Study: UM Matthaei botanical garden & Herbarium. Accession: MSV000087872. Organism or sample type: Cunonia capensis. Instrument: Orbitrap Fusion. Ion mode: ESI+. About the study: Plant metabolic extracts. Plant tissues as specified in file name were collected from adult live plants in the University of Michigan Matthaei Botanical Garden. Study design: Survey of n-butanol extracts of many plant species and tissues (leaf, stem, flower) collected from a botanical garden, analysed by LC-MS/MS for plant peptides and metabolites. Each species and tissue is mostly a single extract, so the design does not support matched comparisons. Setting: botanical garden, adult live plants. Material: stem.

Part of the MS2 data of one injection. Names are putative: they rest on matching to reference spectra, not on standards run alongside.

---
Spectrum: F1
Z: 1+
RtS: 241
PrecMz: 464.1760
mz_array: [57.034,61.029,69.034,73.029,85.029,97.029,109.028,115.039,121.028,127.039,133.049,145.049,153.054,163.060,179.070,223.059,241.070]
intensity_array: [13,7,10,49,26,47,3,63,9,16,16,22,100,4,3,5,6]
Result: [M+NH4]+, C19H26O12, COC(=O)c1ccccc1OC1OC(COC2OCC(O)C(O)C2O)C(O)C(O)C1O, Gaultherin [level 2] Stereochemistry is not determined.
Peak assignments: 57.034 C3H5O+ | 61.029 C2H5O2+ | 69.034 C4H5O+ | 73.029 C3H5O2+ | 85.029 C4H5O2+ | 97.029 C5H5O2+ | 109.028 C6H5O2+ | 115.039 C5H7O3+ | 121.028 C7H5O2+ | 127.039 C6H7O3+ | 133.049 C5H9O4+ | 145.049 C6H9O4+ | 153.054 C8H9O3+ | 163.060 C6H11O5+ | 223.059 C11H11O5+ | 241.070 C11H13O6+

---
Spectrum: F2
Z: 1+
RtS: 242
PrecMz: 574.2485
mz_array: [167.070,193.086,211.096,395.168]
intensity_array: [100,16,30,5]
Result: C26H40NO13+; most likely C26H36O13 as [M+NH4]+. No structure assigned. Estimated probability 0.97.
Peak assignments: 167.070 C9H11O3+ | 193.086 C11H13O3+ | 211.096 C11H15O4+

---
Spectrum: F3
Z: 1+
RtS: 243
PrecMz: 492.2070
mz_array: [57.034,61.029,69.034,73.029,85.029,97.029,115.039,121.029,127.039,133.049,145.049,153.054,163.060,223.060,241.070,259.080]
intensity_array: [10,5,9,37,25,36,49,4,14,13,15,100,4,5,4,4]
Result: C21H34NO12+; most likely C21H30O12 as [M+NH4]+. No structure assigned. Estimated probability 0.98.
Peak assignments: 57.034 C3H5O+ | 61.029 C2H5O2+ | 69.034 C4H5O+ | 73.029 C3H5O2+ | 85.029 C4H5O2+ | 97.029 C5H5O2+ | 115.039 C5H7O3+ | 121.029 C7H5O2+ | 127.039 C6H7O3+ | 133.049 C5H9O4+ | 145.049 C6H9O4+ | 153.054 C8H9O3+ | 223.060 C11H11O5+

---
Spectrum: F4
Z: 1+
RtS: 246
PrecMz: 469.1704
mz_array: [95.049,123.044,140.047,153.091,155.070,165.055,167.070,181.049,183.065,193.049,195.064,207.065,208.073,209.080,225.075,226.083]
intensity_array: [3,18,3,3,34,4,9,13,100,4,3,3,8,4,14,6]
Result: The ion is C22H29O11+. Estimated probability 0.98.
Peak assignments: 123.044 C7H7O2+ | 155.070 C8H11O3+ | 167.070 C9H11O3+ | 181.049 C9H9O4+ | 183.065 C9H11O4+ | 209.080 C11H13O4+ | 225.075 C11H13O5+

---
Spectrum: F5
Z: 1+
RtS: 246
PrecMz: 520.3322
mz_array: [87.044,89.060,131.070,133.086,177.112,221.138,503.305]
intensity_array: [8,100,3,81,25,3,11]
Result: Neutral formula C22H46O12 ([M+NH4]+); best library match undecaethylene glycol, SMILES OCCOCCOCCOCCOCCOCCOCCOCCOCCOCCOCCO.
Peak assignments: 87.044 C4H7O2+ | 89.060 C4H9O2+ (*CCOCCO) | 131.070 C6H11O3+ | 133.086 C6H13O3+ (*CCOCCOCCO) | 177.112 C8H17O4+ (*CCOCCOCCOCCO) | 221.138 C10H21O5+ (*CCOCCOCCOCCOCCO) | 503.305 C22H47O12+ (loss of NH3)

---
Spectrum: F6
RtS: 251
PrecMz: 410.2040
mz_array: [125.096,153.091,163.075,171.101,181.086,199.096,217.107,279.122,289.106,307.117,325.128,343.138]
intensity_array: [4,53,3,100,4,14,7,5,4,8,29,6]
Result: Unassigned.

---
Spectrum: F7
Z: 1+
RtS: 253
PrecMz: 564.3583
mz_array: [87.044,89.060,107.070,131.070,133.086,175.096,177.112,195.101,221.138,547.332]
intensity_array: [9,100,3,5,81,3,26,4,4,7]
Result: Putatively dodecaethylene glycol (C24H50O13, [M+NH4]+): OCCOCCOCCOCCOCCOCCOCCOCCOCCOCCOCCOCCO. Compound class: Organooxygen compounds.
Peak assignments: 87.044 C4H7O2+ | 89.060 C4H9O2+ (*CCOCCO) | 131.070 C6H11O3+ | 133.086 C6H13O3+ (*CCOCCOCCO) | 175.096 C8H15O4+ | 177.112 C8H17O4+ (*CCOCCOCCOCCO) | 221.138 C10H21O5+ (*CCOCCOCCOCCOCCO) | 547.332 C24H51O13+ (loss of NH3)

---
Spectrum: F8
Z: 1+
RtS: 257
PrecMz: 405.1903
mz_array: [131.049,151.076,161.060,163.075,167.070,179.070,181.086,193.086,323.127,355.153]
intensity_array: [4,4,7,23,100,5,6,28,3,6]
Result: The ion is C22H29O7+. Estimated probability 1.00.
Peak assignments: 131.049 C9H7O+ | 151.076 C9H11O2+ | 161.060 C10H9O2+ | 163.075 C10H11O2+ | 167.070 C9H11O3+ | 179.070 C10H11O3+ | 181.086 C10H13O3+ | 193.086 C11H13O3+

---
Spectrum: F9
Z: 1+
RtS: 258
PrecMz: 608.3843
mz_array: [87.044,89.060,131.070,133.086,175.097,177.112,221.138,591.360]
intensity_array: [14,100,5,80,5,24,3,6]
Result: Level 3: C26H54O14 | [M+NH4]+ | HO-PEG13-OH or isomer | C(COCCOCCO)OCCOCCOCCOCCOCCOCCOCCOCCOCCOCCO.
Peak assignments: 87.044 C4H7O2+ | 89.060 C4H9O2+ | 133.086 C6H13O3+ | 177.112 C8H17O4+ | 221.138 C10H21O5+

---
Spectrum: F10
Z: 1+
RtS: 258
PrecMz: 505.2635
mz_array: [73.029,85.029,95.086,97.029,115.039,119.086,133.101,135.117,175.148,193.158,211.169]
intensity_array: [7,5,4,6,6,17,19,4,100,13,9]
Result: The ion is C24H41O11+. Estimated probability 0.98.
Peak assignments: 73.029 C3H5O2+ | 85.029 C4H5O2+ | 97.029 C5H5O2+ | 115.039 C5H7O3+ | 119.086 C9H11+ | 133.101 C10H13+ | 135.117 C10H15+ | 175.148 C13H19+ | 193.158 C13H21O+ | 211.169 C13H23O2+

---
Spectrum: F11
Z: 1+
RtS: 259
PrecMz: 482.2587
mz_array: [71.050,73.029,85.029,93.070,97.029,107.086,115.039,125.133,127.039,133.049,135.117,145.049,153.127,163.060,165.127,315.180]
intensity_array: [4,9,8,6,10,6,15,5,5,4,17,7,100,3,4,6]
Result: C21H40NO11+; most likely C21H36O11 as [M+NH4]+. No structure assigned. Estimated probability 0.97.
Peak assignments: 71.050 C4H7O+ | 73.029 C3H5O2+ | 85.029 C4H5O2+ | 93.070 C7H9+ | 97.029 C5H5O2+ | 107.086 C8H11+ | 115.039 C5H7O3+ | 125.133 C9H17+ | 127.039 C6H7O3+ | 133.049 C5H9O4+ | 135.117 C10H15+ | 145.049 C6H9O4+ | 153.127 C10H17O+ | 315.180 C16H27O6+ (loss of C5H13NO5)

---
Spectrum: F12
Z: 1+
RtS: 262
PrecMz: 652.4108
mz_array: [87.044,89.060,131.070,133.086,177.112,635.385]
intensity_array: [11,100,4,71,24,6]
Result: Formula C28H58O15, ion [M+NH4]+. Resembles HO-PEG14-OH (O(CCOCCOCCOCCOCCO)CCOCCOCCOCCOCCOCCOCCOCCOCCO) but not peak for peak; possibly an isomer.
Peak assignments: 87.044 C4H7O2+ | 89.060 C4H9O2+ | 131.070 C6H11O3+ | 133.086 C6H13O3+ | 177.112 C8H17O4+ | 635.385 C28H59O15+ (loss of NH3)

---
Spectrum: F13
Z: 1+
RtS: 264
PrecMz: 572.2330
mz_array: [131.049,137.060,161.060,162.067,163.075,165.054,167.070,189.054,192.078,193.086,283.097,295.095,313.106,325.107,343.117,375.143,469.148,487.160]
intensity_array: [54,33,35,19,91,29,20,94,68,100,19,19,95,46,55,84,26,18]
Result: C26H38NO13+; most likely C26H34O13 as [M+NH4]+. No structure assigned. Estimated probability 0.94.
Peak assignments: 131.049 C9H7O+ | 137.060 C8H9O2+ | 161.060 C10H9O2+ | 162.067 C10H10O2+• | 163.075 C10H11O2+ | 165.054 C9H9O3+ | 167.070 C9H11O3+ | 189.054 C11H9O3+ | 192.078 C11H12O3+• | 193.086 C11H13O3+ | 283.097 C17H15O4+ | 313.106 C18H17O5+ | 375.143 C20H23O7+ (loss of C6H15NO6) | 469.148 C25H25O9+ (loss of CH13NO4) | 487.160 C25H27O10+ (loss of CH11NO3)

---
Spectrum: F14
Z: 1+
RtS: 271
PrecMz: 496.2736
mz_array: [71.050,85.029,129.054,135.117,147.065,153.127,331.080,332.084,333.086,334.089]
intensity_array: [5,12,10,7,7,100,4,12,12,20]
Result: C22H42NO11+; most likely C22H38O11 as [M+NH4]+. No structure assigned. Estimated probability 0.96.
Peak assignments: 71.050 C4H7O+ | 85.029 C4H5O2+ | 129.054 C6H9O3+ | 135.117 C10H15+ | 147.065 C6H11O4+ | 153.127 C10H17O+

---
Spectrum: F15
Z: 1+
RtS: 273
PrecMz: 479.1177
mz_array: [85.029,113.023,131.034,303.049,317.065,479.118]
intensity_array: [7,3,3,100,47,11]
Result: The ion is C22H23O12+. Class: Flavonoids. Estimated probability 1.00.
Peak assignments: 85.029 C4H5O2+ | 303.049 C15H11O7+ (loss of C7H12O5) | 317.065 C16H13O7+ (loss of C6H10O5) | 479.118 precursor

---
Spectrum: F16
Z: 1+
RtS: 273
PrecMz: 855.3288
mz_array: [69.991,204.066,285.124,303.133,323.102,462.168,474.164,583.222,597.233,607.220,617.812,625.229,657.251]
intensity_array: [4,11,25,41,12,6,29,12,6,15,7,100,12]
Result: No confident match or formula.

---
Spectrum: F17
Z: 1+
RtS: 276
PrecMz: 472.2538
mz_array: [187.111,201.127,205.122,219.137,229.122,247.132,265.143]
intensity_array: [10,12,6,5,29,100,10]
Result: C23H38NO9+; most likely C23H34O9 as [M+NH4]+. No structure assigned. Class: Prenol lipids. Estimated probability 0.97.
Peak assignments: 187.111 C13H15O+ | 201.127 C14H17O+ | 205.122 C13H17O2+ | 219.137 C14H19O2+ | 229.122 C15H17O2+ | 247.132 C15H19O3+ | 265.143 C15H21O4+

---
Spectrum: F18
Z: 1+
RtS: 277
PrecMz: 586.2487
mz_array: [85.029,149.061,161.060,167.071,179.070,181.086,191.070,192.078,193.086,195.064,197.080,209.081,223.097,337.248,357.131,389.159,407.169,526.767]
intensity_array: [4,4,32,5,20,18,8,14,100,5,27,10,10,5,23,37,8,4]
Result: C27H40NO13+; most likely C27H36O13 as [M+NH4]+. No structure assigned. Estimated probability 0.99.
Peak assignments: 85.029 C4H5O2+ | 161.060 C10H9O2+ | 167.071 C9H11O3+ | 179.070 C10H11O3+ | 181.086 C10H13O3+ | 191.070 C11H11O3+ | 192.078 C11H12O3+• | 193.086 C11H13O3+ | 195.064 C10H11O4+ | 197.080 C10H13O4+ | 209.081 C11H13O4+ | 223.097 C12H15O4+ | 389.159 C21H25O7+ (loss of C6H15NO6) | 407.169 C21H27O8+ (loss of C6H13NO5)

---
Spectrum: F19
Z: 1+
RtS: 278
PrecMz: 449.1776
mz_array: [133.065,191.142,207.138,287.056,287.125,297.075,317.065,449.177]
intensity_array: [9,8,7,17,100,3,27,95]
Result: C21H30NaO9+; most likely C21H30O9 as [M+Na]+. No structure assigned. Estimated probability 0.94.
Peak assignments: 133.065 C9H9O+ | 191.142 C13H19O+ | 207.138 C13H19O2+ | 287.125 C15H20NaO4+ (loss of C6H10O5) | 449.177 precursor

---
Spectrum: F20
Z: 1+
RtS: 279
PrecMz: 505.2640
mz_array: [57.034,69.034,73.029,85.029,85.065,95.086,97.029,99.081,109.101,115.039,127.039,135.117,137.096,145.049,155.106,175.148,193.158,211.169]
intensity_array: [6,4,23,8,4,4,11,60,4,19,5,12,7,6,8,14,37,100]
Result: The ion is C24H41O11+. Estimated probability 0.99.
Peak assignments: 57.034 C3H5O+ | 69.034 C4H5O+ | 73.029 C3H5O2+ | 85.029 C4H5O2+ | 85.065 C5H9O+ | 95.086 C7H11+ | 97.029 C5H5O2+ | 99.081 C6H11O+ | 109.101 C8H13+ | 115.039 C5H7O3+ | 127.039 C6H7O3+ | 135.117 C10H15+ | 137.096 C9H13O+ | 145.049 C6H9O4+ | 155.106 C9H15O2+ | 175.148 C13H19+ | 193.158 C13H21O+ | 211.169 C13H23O2+
